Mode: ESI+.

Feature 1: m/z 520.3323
Medium (5-25%) at m/z 177.1122 [C8H17O4+] 87.0442 [C4H7O2+] 503.3066 [C22H47O12+ (loss of NH3)].
Strong (25-60%) at m/z 212.1184.
Very strong (>60%) at m/z 89.0598 [C4H9O2+] 133.0860 [C6H13O3+].
-> [M+NH4]+ of C22H46O12. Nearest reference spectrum undecaethylene glycol, OCCOCCOCCOCCOCCOCCOCCOCCOCCOCCOCCO; the fit is partial, so an isomer is as likely. RT 4.1 min.

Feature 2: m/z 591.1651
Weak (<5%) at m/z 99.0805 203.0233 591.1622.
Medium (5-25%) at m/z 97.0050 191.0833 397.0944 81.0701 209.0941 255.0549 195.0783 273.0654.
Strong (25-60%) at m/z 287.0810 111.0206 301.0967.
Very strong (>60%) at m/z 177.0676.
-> Unassigned. RT 4.2 min.

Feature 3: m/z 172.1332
Weak (<5%) at m/z 83.0856 [C6H11+ (loss of C3H7NO2)] 111.0804 [C7H11O+ (loss of C2H7NO)].
Medium (5-25%) at m/z 155.1066 [C9H15O2+ (loss of NH3)] 119.0855 [C9H11+ (loss of 2 H2O + NH3)] 95.0855 [C7H11+ (loss of C2H7NO2)] 137.0960 [C9H13O+ (loss of H2O + NH3)] 81.0700 [C6H9+ (loss of C3H9NO2)].
Very strong (>60%) at m/z 109.1012 [C8H13+ (loss of CH5NO2)].
-> Ion C9H18NO2+, likely [M+NH4]+ of C9H14O2; structure open. Confidence 0.83. RT 4.3 min.

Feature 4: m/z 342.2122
Weak (<5%) at m/z 243.1015 282.1446 233.1170 215.1072 289.1440.
Medium (5-25%) at m/z 307.1186 325.1281 89.0598 [C4H9O2+] 261.1128 289.1077 279.1234 133.0860 [C6H13O3+] 99.0442 [C5H7O2+] 324.1519 103.0390 [C4H7O3+] 127.0755 [C7H11O2+].
Very strong (>60%) at m/z 87.0442 [C4H7O2+].
-> Ion C14H32NO8+, likely [M+NH4]+ of C14H28O8; structure open. Confidence 0.98. RT 4.1 min.

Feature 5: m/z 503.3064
Medium (5-25%) at m/z 177.1123 [C8H17O4+ (*CCOCCOCCOCCO)] 87.0442 [C4H7O2+].
Strong (25-60%) at m/z 133.0860 [C6H13O3+ (*CCOCCOCCO)].
Very strong (>60%) at m/z 89.0598 [C4H9O2+ (*CCOCCO)].
-> C22H46O12, seen as [M+H]+. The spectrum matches undecaethylene glycol, OCCOCCOCCOCCOCCOCCOCCOCCOCCOCCOCCO (MSI level 2). RT 4.3 min.

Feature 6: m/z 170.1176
Weak (<5%) at m/z 117.0699 [C9H9+ (loss of 2 H2O + NH3)] 83.0493 [C5H7O+ (loss of C4H9NO)].
Medium (5-25%) at m/z 93.0700 [C7H9+ (loss of C2H7NO2)] 153.0911 [C9H13O2+ (loss of NH3)] 152.1070 [C9H14NO+ (loss of H2O)] 81.0701 [C6H9+ (loss of C3H7NO2)] 100.1121 [C6H14N+ (loss of C3H2O2)] 86.0602 [C4H8NO+ (loss of C5H8O)] 110.0682 109.1013 [C8H13+ (loss of CH3NO2)] 111.0805 [C7H11O+ (loss of C2H5NO)] 100.0757 [C5H10NO+ (loss of C4H6O)] 109.0648 [C7H9O+ (loss of C2H7NO)].
Strong (25-60%) at m/z 83.0857 [C6H11+ (loss of C3H5NO2)] 124.1122 [C8H14N+ (loss of CH2O2)] 79.0544 [C6H7+ (loss of C3H9NO2)] 135.0805 [C9H11O+ (loss of H2O + NH3)] 142.1227 [C8H16NO+ (loss of CO)].
Very strong (>60%) at m/z 97.1013 [C7H13+ (loss of C2H3NO2)] 107.0856 [C8H11+ (loss of CH5NO2)] 125.0962 [C8H13O+ (loss of CH3NO)] 170.1177 [precursor].
-> Ion formula C9H16NO2+; adduct and structure open. Confidence 1.00. RT 4.2 min.

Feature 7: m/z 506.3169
Weak (<5%) at m/z 95.0492 [C6H7O+] 283.1752 [C12H27O7+].
Medium (5-25%) at m/z 131.0704 [C6H11O3+] 113.0597 [C6H9O2+] 175.0966 [C8H15O4+] 177.1123 [C8H17O4+] 103.0391 [C4H7O3+] 103.0753 [C5H11O2+].
Strong (25-60%) at m/z 133.0860 [C6H13O3+].
Very strong (>60%) at m/z 87.0442 [C4H7O2+] 89.0598 [C4H9O2+].
-> Ion C21H48NO12+, likely [M+NH4]+ of C21H44O12; structure open. Class: Organooxygen compounds. Confidence 0.95. RT 4.2 min.

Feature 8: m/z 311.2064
Weak (<5%) at m/z 247.0950 161.1173 [C8H17O3+] 109.0649 [C7H9O+] 201.0911 107.0855 [C8H11+] 131.1068 [C7H15O2+].
Medium (5-25%) at m/z 187.1328 151.0966 [C6H15O4+] 107.0703 [C4H11O3+] 83.0857 [C6H11+] 293.1956 [C14H29O6+ (loss of H2O)] 293.1444 294.1320 79.0545 [C6H7+] 275.1286.
Strong (25-60%) at m/z 133.0860 [C6H13O3+] 143.1068 [C8H15O2+] 81.0701 [C6H9+] 311.2051 [precursor] 87.0442 [C4H7O2+].
Very strong (>60%) at m/z 99.0805 [C6H11O+] 89.0598 [C4H9O2+].
-> Ion C14H31O7+, likely [M+H]+ of C14H30O7; structure open. Confidence 0.99. RT 4.2 min.

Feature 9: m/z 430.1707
Medium (5-25%) at m/z 313.1074 [C18H17O5+] 335.1127 [C17H19O7+ (loss of C2H9NO3)] 289.1073 [C16H17O5+] 257.1174 [C16H17O3+] 313.1435 89.0598 [C4H9O2+] 321.1337 [C17H21O6+].
Strong (25-60%) at m/z 99.0442 [C5H7O2+] 87.0442 [C4H7O2+] 359.1125 [C19H19O7+ (loss of H9NO3)] 212.1185 303.1229 [C17H19O5+] 377.1613 367.1393 [C18H23O8+ (loss of CH5NO2)] 331.1549 285.1122 [C17H17O4+] 359.1501 413.1442 [C19H25O10+ (loss of NH3)].
Very strong (>60%) at m/z 395.1337 [C19H23O9+ (loss of H2O + NH3)] 377.1231 [C19H21O8+ (loss of 2 H2O + NH3)] 349.1284 [C18H21O7+ (loss of CH7NO3)] 331.1178 [C18H19O6+ (loss of CH9NO4)].
-> Ion C19H28NO10+, likely [M+NH4]+ of C19H24O10; structure open. Confidence 0.98. RT 4.1 min.

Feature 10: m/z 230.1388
Medium (5-25%) at m/z 149.0962 [C10H13O+ (loss of CH7NO3)] 135.0805 [C9H11O+ (loss of C2H9NO3)] 155.0704 [C8H11O3+ (loss of C3H9NO)] 230.1385 [precursor].
Strong (25-60%) at m/z 213.1122 [C11H17O4+ (loss of NH3)] 99.0441 [C5H7O2+] 177.0911 [C11H13O2+ (loss of 2 H2O + NH3)] 97.0649 [C6H9O+].
Very strong (>60%) at m/z 195.1017 [C11H15O3+ (loss of H2O + NH3)].
-> Ion formula C11H20NO4+; adduct and structure open. Confidence 1.00. RT 4.2 min.

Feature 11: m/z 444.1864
Medium (5-25%) at m/z 427.1659 363.1063 303.1229 [C17H19O5+].
Strong (25-60%) at m/z 345.1335 [C19H21O6+ (loss of CH9NO4)] 363.1445 [C19H23O7+ (loss of CH7NO3)] 97.0285 [C5H5O2+] 373.1279 [C20H21O7+ (loss of H9NO3)] 99.0441 [C5H7O2+] 141.0547 [C7H9O3+] 317.1387 [C18H21O5+] 327.1228 [C19H19O5+] 299.1280 [C18H19O4+] 155.0704 [C8H11O3+] 111.0441 [C6H7O2+] 87.0442 [C4H7O2+].
Very strong (>60%) at m/z 89.0598 [C4H9O2+] 409.1495 [C20H25O9+ (loss of H2O + NH3)] 101.0598 [C5H9O2+] 145.0860 [C7H13O3+] 391.1388 [C20H23O8+ (loss of 2 H2O + NH3)] 133.0859 [C6H13O3+] 173.0813 [C8H13O4+].
-> Ion C20H30NO10+, likely [M+NH4]+ of C20H26O10; structure open. Confidence 0.98. RT 4.3 min.

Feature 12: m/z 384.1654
Medium (5-25%) at m/z 366.1558 [C18H24NO7+ (loss of H2O)] 215.1070 [C14H15O2+] 349.1653 275.1281 [C16H19O4+] 229.1225 [C15H17O2+] 313.1072 [C18H17O5+ (loss of H9NO3)] 285.1486 243.1015 [C15H15O3+] 349.0918 303.1595 259.1333 [C16H19O3+] 213.1272 [C15H17O+] 348.1486.
Strong (25-60%) at m/z 321.1339 [C17H21O6+ (loss of CH5NO2)] 285.1125 [C17H17O4+ (loss of CH9NO4)] 331.1548 384.1665 [precursor] 257.1176 [C16H17O3+].
Very strong (>60%) at m/z 349.1289 [C18H21O7+ (loss of H2O + NH3)] 367.1389 [C18H23O8+ (loss of NH3)] 331.1179 [C18H19O6+ (loss of 2 H2O + NH3)] 303.1230 [C17H19O5+ (loss of CH7NO3)].
-> Ion formula C18H26NO8+; adduct and structure open. Confidence 1.00. RT 4.1 min.

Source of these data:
Source given for the study: environmental samples
Acquired on: Q Exactive
Study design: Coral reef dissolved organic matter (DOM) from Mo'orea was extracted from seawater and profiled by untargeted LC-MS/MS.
Material: seawater DOM (PPL extract)
Setting: coral reef, Mo'orea
Method: Q Exactive LC-MS/MS, PPL extract
Study: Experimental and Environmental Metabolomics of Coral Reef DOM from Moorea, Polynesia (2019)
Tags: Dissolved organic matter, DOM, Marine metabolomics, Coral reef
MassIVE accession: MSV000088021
